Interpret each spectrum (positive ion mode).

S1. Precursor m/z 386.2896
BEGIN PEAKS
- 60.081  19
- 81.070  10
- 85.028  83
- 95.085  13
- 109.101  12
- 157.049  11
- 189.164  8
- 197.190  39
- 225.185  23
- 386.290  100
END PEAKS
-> [M+H]+ of CAR 14:1;O, C21H39NO5 (rule-based lipid annotation). Observed at 257 s.
Peaks:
  60.081 C3H10N+
  81.070 C6H9+
  85.028 C4H5O2+
  95.085 C7H11+
  109.101 C8H13+
  157.049 C7H9O4+
  189.164 C14H21+
  197.190 C13H25O+
  225.185 C14H25O2+
  386.290 precursor

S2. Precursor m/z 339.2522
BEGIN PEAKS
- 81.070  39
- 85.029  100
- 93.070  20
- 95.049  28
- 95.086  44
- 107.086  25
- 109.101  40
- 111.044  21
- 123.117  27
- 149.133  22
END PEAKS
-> Likely formula C20H34O4 ([M+H]+, ion C20H35O4+). Confidence 0.82. Observed at 218 s.
Peaks:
  81.070 C6H9+
  85.029 C4H5O2+
  93.070 C7H9+
  95.049 C6H7O+
  95.086 C7H11+
  107.086 C8H11+
  109.101 C8H13+
  111.044 C6H7O2+
  123.117 C9H15+
  149.133 C11H17+

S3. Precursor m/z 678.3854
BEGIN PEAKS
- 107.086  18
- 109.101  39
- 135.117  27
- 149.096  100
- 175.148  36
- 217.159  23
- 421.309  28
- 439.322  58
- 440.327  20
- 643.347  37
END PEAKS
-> Likely formula C36H52O11 ([M+NH4]+, ion C36H56NO11+). Confidence 0.98. Observed at 250 s.
Peaks:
  107.086 C8H11+
  109.101 C8H13+
  135.117 C10H15+
  149.096 C10H13O+
  175.148 C13H19+
  217.159 C15H21O+
  421.309 C29H41O2+
  439.322 C29H43O3+
  643.347 C36H51O10+

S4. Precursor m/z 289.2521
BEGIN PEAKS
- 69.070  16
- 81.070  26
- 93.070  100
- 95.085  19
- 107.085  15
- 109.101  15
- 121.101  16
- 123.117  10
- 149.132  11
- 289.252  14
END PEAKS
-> Ion formula C20H33O+; adduct and structure open. Confidence 1.00. Observed at 252 s.
Peaks:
  69.070 C5H9+
  81.070 C6H9+
  93.070 C7H9+
  95.085 C7H11+
  107.085 C8H11+
  109.101 C8H13+
  123.117 C9H15+
  149.132 C11H17+
  289.252 precursor

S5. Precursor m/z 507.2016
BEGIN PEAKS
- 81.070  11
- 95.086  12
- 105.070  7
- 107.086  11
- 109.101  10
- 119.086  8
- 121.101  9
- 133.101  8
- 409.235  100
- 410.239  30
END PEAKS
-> Likely formula C24H36O8S ([M+Na]+, ion C24H36NaO8S+). This ion alone may not settle the call. Confidence 0.91. Observed at 207 s.
Peaks:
  81.070 C6H9+
  95.086 C7H11+
  105.070 C8H9+
  107.086 C8H11+
  109.101 C8H13+
  119.086 C9H11+
  133.101 C10H13+
  409.235 C24H34NaO4+

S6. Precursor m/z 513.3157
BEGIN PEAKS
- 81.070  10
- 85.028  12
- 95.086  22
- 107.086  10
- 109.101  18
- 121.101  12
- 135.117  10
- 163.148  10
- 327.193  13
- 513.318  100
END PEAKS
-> Likely formula C29H46O6 ([M+Na]+, ion C29H46NaO6+). Confidence 0.92. Observed at 276 s.
Peaks:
  81.070 C6H9+
  85.028 C4H5O2+
  95.086 C7H11+
  107.086 C8H11+
  109.101 C8H13+
  135.117 C10H15+
  163.148 C12H19+
  327.193 C19H28NaO3+
  513.318 precursor
Candidates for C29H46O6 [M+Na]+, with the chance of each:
  C=C(C)C(CC(O)C(C)(O)C1CCC2C3=CC(=O)C4CC(O)C(O)CC4(C)C3CCC21C)C(C)O 0.11
  other 0.89

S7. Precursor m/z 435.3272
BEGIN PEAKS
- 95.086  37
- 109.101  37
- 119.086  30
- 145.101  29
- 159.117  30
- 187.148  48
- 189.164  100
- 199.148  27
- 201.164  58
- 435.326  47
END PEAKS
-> Ion formula C30H43O2+; adduct and structure open. Confidence 1.00. Observed at 277 s.
Peaks:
  95.086 C7H11+
  109.101 C8H13+
  119.086 C9H11+
  145.101 C11H13+
  159.117 C12H15+
  187.148 C14H19+
  189.164 C14H21+
  199.148 C15H19+
  201.164 C15H21+
  435.326 precursor

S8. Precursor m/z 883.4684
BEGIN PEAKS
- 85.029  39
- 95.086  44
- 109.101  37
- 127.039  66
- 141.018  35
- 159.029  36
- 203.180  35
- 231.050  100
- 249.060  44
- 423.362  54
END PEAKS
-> Ion formula C45H71O17+; adduct and structure open. Confidence 0.95. Observed at 272 s.
Peaks:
  85.029 C4H5O2+
  95.086 C7H11+
  109.101 C8H13+
  127.039 C6H7O3+
  141.018 C6H5O4+
  159.029 C6H7O5+
  203.180 C15H23+
  231.050 C9H11O7+
  249.060 C9H13O8+
  423.362 C30H47O+

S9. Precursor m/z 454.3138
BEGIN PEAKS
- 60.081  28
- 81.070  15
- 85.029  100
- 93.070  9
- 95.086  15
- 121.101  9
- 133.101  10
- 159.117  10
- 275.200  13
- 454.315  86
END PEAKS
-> Lipid: CAR 18:3;O2 (C25H43NO6, [M+H]+). Only the carbons, unsaturation and extra oxygens of the chain are known. Observed at 258 s.
Peaks:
  60.081 C3H10N+
  81.070 C6H9+
  85.029 C4H5O2+
  93.070 C7H9+
  95.086 C7H11+
  133.101 C10H13+
  159.117 C12H15+
  275.200 C18H27O2+
  454.315 precursor

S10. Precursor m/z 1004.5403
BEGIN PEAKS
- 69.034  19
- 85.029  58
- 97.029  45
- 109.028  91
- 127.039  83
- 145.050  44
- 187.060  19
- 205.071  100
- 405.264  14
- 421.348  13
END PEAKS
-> Likely formula C49H78O20 ([M+NH4]+, ion C49H82NO20+). Confidence 0.99. Observed at 205 s.
Peaks:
  69.034 C4H5O+
  85.029 C4H5O2+
  97.029 C5H5O2+
  109.028 C6H5O2+
  127.039 C6H7O3+
  145.050 C6H9O4+
  187.060 C8H11O5+
  205.071 C8H13O6+
  405.264 C24H37O5+
  421.348 C30H45O+

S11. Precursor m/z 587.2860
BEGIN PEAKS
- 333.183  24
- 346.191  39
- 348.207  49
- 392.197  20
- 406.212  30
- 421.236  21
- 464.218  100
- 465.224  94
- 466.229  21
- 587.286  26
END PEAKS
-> Likely formula C33H38N4O6 ([M+H]+, ion C33H39N4O6+). Confidence 0.98. Observed at 224 s.
Peaks:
  346.191 C22H24N3O+
  348.207 C22H26N3O+
  392.197 C23H26N3O3+
  406.212 C24H28N3O3+
  464.218 C26H30N3O5+
  465.224 C28H33O6+
  587.286 precursor
Candidates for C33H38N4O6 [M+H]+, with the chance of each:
  C=CC1=C(C)C(Cc2[nH]c(C=c3[nH]c(=CC4=NC(=O)C(C)C4=CC)c(C)c3CCC(=O)O)c(CCC(=O)O)c2C)NC1=O 0.22
  other 0.78

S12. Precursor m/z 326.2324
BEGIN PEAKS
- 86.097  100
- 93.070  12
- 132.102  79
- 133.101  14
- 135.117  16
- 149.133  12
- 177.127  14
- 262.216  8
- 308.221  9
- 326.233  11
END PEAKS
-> Likely formula C18H31NO4 ([M+H]+, ion C18H32NO4+). Confidence 0.70. Observed at 235 s.
Peaks:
  86.097 C5H12N+
  93.070 C7H9+
  132.102 C6H14NO2+
  133.101 C10H13+
  135.117 C10H15+
  149.133 C11H17+
  177.127 C12H17O+
  262.216 C17H28NO+
  308.221 C18H30NO3+
  326.233 precursor
Candidates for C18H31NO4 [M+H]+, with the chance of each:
  N-<9,10-dihydrojasmonoyl>-(S)-isoleucine, CCCCCC1C(=O)CCC1CC(=O)NC(C(=O)O)C(C)CC 0.21
  other 0.79

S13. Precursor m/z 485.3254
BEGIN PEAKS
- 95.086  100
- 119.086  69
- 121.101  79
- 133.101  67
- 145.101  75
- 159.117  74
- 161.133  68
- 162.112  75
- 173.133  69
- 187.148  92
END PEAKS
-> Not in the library, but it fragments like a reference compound (COC(=O)C1(C)CCC2(C)CCC3(C)C(=C2C1)CC(=O)C1C2(C)CCC(=O)C(C)(C)C2CCC13C) offset by +1.9793 = +O -CH2. So [M+H]+ of C30H44O5. The scaffold is a hypothesis. Observed at 271 s.
Peaks:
  95.086 C7H11+
  119.086 C9H11+
  133.101 C10H13+
  145.101 C11H13+
  159.117 C12H15+
  161.133 C12H17+
  173.133 C13H17+
  187.148 C14H19+

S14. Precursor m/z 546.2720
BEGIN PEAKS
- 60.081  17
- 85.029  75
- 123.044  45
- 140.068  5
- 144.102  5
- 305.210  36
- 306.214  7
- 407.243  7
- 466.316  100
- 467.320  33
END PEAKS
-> Likely formula C26H43NO9S ([M+H]+, ion C26H44NO9S+). Confidence 0.95. Observed at 246 s.
Peaks:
  60.081 C3H10N+
  85.029 C4H5O2+
  123.044 C7H7O2+
  144.102 C7H14NO2+
  305.210 C19H29O3+
  407.243 C23H35O6+
  466.316 C26H44NO6+
Candidates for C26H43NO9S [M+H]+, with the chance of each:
  C[N+](C)(C)CC(CC(=O)[O-])OC(=O)CCCCCCCCCCCCc1cc(O)cc(OS(=O)(=O)O)c1 (in silico) 0.22
  other 0.78

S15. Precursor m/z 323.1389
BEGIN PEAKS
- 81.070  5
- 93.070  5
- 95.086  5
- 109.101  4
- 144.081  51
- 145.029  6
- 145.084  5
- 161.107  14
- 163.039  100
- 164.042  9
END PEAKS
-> Likely formula C19H18N2O3 ([M+H]+, ion C19H19N2O3+). Confidence 0.98. Observed at 211 s.
Peaks:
  81.070 C6H9+
  93.070 C7H9+
  95.086 C7H11+
  144.081 C10H10N+
  145.029 C9H5O2+
  161.107 C10H13N2+
  163.039 C9H7O3+
Candidates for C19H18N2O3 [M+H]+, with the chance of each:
  O=C(C=Cc1ccc(O)c(O)c1)NCCc1c[nH]c2ccccc12 0.24
  O=C(C=Cc1ccc(O)c(O)c1)NCCc1cc2ccccc2[nH]1 0.08
  other 0.68

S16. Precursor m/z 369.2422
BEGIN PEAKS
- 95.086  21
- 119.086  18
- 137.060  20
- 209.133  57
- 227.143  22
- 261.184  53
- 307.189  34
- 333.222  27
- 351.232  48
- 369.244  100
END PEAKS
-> Ion formula probably C24H33O3+. Confidence 0.70. Observed at 206 s.
Peaks:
  95.086 C7H11+
  119.086 C9H11+
  137.060 C8H9O2+
  209.133 C16H17+
  227.143 C16H19O+
  261.184 C17H25O2+
  333.222 C24H29O+
  351.232 C24H31O2+
  369.244 precursor

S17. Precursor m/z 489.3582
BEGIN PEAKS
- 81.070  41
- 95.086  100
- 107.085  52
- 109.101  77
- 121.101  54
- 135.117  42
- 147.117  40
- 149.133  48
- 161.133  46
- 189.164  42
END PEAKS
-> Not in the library, but it fragments like Platanic acid (CC(=O)C1CCC2(C(=O)O)CCC3(C)C(CCC4C5(C)CCC(O)C(C)(C)C5CCC43C)C12) offset by +30.0106 = +CH2O. Formula C30H48O5, [M+H]+. The scaffold is a hypothesis. Observed at 277 s.
Peaks:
  81.070 C6H9+
  95.086 C7H11+
  107.085 C8H11+
  109.101 C8H13+
  135.117 C10H15+
  147.117 C11H15+
  149.133 C11H17+
  161.133 C12H17+
  189.164 C14H21+

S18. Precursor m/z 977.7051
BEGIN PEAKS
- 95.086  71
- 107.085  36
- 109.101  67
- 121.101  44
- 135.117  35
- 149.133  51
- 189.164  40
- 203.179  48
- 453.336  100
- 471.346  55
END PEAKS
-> Ion formula C60H97O10+; adduct and structure open. Confidence 0.93. Observed at 277 s.
Peaks:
  95.086 C7H11+
  107.085 C8H11+
  109.101 C8H13+
  135.117 C10H15+
  149.133 C11H17+
  189.164 C14H21+
  203.179 C15H23+
  453.336 C30H45O3+
  471.346 C30H47O4+

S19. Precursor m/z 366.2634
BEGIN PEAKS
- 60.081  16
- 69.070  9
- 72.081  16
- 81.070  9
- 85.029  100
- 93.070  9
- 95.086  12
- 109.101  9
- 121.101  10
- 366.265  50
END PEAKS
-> CAR 14:3, C21H35NO4, [M+H]+; acylcarnitine by its class-specific fragments. Observed at 260 s.
Peaks:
  60.081 C3H10N+
  69.070 C5H9+
  72.081 C4H10N+
  81.070 C6H9+
  85.029 C4H5O2+
  93.070 C7H9+
  95.086 C7H11+
  109.101 C8H13+
  366.265 precursor

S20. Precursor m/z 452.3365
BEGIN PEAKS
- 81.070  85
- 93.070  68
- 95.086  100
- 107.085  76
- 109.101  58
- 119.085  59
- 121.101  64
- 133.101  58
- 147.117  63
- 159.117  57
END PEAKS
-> acylcarnitine; CAR 19:3;O; C26H45NO5; [M+H]+. Observed at 242 s.
Peaks:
  81.070 C6H9+
  93.070 C7H9+
  95.086 C7H11+
  107.085 C8H11+
  109.101 C8H13+
  119.085 C9H11+
  133.101 C10H13+
  147.117 C11H15+
  159.117 C12H15+

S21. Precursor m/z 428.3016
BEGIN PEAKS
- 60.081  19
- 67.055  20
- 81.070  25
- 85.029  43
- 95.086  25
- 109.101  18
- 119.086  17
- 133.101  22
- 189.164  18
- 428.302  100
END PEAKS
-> Level 3: CAR 16:2;O2 | C23H41NO6 | [M+H]+. Observed at 237 s.
Peaks:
  60.081 C3H10N+
  67.055 C5H7+
  81.070 C6H9+
  85.029 C4H5O2+
  95.086 C7H11+
  109.101 C8H13+
  119.086 C9H11+
  133.101 C10H13+
  189.164 C14H21+
  428.302 precursor

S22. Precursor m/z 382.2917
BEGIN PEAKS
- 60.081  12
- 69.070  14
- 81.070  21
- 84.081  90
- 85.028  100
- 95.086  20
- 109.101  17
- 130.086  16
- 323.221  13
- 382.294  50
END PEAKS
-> Ion formula C22H40NO4+; adduct and structure open. Confidence 1.00. Observed at 293 s.
Peaks:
  60.081 C3H10N+
  69.070 C5H9+
  81.070 C6H9+
  84.081 C5H10N+
  85.028 C4H5O2+
  95.086 C7H11+
  109.101 C8H13+
  130.086 C6H12NO2+
  323.221 C19H31O4+
  382.294 precursor

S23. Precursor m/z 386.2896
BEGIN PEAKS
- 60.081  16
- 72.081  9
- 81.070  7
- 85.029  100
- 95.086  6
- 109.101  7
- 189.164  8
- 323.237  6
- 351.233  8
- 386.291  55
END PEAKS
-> Fragments are those of a acylcarnitine. Mass fits CAR 14:1;O, C21H39NO5, as [M+H]+. Observed at 229 s.
Peaks:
  60.081 C3H10N+
  72.081 C4H10N+
  81.070 C6H9+
  85.029 C4H5O2+
  95.086 C7H11+
  109.101 C8H13+
  189.164 C14H21+
  386.291 precursor

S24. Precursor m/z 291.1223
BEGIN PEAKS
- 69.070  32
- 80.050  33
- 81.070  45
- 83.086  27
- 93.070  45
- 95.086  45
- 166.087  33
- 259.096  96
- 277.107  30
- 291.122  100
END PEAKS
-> Ion formula C16H19O5+; adduct and structure open. Confidence 0.97. Observed at 234 s.
Peaks:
  69.070 C5H9+
  81.070 C6H9+
  83.086 C6H11+
  93.070 C7H9+
  95.086 C7H11+
  259.096 C15H15O4+
  277.107 C15H17O5+
  291.122 precursor
Candidates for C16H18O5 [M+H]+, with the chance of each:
  COC1OC(=O)C=C2C1=CC1OC(=O)C3(C)CCCC2C13 0.09
  COC12CC3CCC=C4C(=O)OC(C1=C(C)C(=O)O2)C43C 0.03
  other 0.88

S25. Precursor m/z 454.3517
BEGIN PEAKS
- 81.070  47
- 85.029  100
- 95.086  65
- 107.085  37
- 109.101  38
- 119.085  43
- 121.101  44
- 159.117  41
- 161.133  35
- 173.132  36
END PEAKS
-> acylcarnitine; CAR 19:2;O; C26H47NO5; [M+H]+. Observed at 260 s.
Peaks:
  81.070 C6H9+
  85.029 C4H5O2+
  95.086 C7H11+
  107.085 C8H11+
  109.101 C8H13+
  119.085 C9H11+
  159.117 C12H15+
  161.133 C12H17+
  173.132 C13H17+

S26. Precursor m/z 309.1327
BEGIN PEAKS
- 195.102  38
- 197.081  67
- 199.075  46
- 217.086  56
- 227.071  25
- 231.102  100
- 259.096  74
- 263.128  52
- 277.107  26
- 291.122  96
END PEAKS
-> Formula only (level 4): C16H20O6, [M+H]+. Observed at 233 s.
Peaks:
  195.102 C11H15O3+
  197.081 C10H13O4+
  199.075 C13H11O2+
  217.086 C13H13O3+
  227.071 C14H11O3+
  231.102 C14H15O3+
  259.096 C15H15O4+
  263.128 C15H19O4+
  277.107 C15H17O5+
  291.122 C16H19O5+

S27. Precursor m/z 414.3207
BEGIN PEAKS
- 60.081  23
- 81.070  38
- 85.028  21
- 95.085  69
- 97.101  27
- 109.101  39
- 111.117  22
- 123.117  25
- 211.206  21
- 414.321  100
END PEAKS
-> Ion formula C23H44NO5+; adduct and structure open. Confidence 1.00. Observed at 294 s.
Peaks:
  60.081 C3H10N+
  81.070 C6H9+
  85.028 C4H5O2+
  95.085 C7H11+
  97.101 C7H13+
  109.101 C8H13+
  111.117 C8H15+
  123.117 C9H15+
  211.206 C14H27O+
  414.321 precursor

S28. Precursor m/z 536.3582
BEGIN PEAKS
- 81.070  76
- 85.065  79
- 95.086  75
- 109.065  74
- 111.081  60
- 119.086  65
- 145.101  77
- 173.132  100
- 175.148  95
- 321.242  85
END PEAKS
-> Ion formula C30H50NO7+; adduct and structure open. Confidence 0.99. Observed at 209 s.
Peaks:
  81.070 C6H9+
  85.065 C5H9O+
  95.086 C7H11+
  109.065 C7H9O+
  111.081 C7H11O+
  119.086 C9H11+
  145.101 C11H13+
  173.132 C13H17+
  175.148 C13H19+
  321.242 C20H33O3+

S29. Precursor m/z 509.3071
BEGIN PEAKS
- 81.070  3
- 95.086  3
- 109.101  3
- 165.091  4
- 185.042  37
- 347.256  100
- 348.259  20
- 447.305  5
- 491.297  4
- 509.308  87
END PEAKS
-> Likely formula C26H46O8 ([M+Na]+, ion C26H46NaO8+). Confidence 0.97. Observed at 252 s.
Peaks:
  165.091 C10H13O2+
  185.042 C6H10NaO5+
  347.256 C20H36NaO3+
  447.305 C25H44NaO5+
  509.308 precursor

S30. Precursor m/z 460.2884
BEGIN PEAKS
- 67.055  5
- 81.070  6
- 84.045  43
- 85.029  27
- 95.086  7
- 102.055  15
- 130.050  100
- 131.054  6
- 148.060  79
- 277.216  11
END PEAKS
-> Likely formula C23H41NO8 ([M+H]+, ion C23H42NO8+). Confidence 0.93. Observed at 212 s.
Peaks:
  67.055 C5H7+
  81.070 C6H9+
  84.045 C4H6NO+
  85.029 C4H5O2+
  95.086 C7H11+
  102.055 C4H8NO2+
  130.050 C5H8NO3+
  148.060 C5H10NO4+
  277.216 C18H29O2+

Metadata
Sample origin: Mus musculus
Instrument: Q Exactive
Preparation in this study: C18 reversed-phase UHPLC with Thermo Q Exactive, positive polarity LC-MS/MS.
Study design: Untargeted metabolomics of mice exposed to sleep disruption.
Treatment: sleep disruption (group not specified)
Strain: C57BL/6N
Method: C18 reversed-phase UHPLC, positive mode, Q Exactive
Project: ONR MouseStudy
Keywords: Sleep disruption
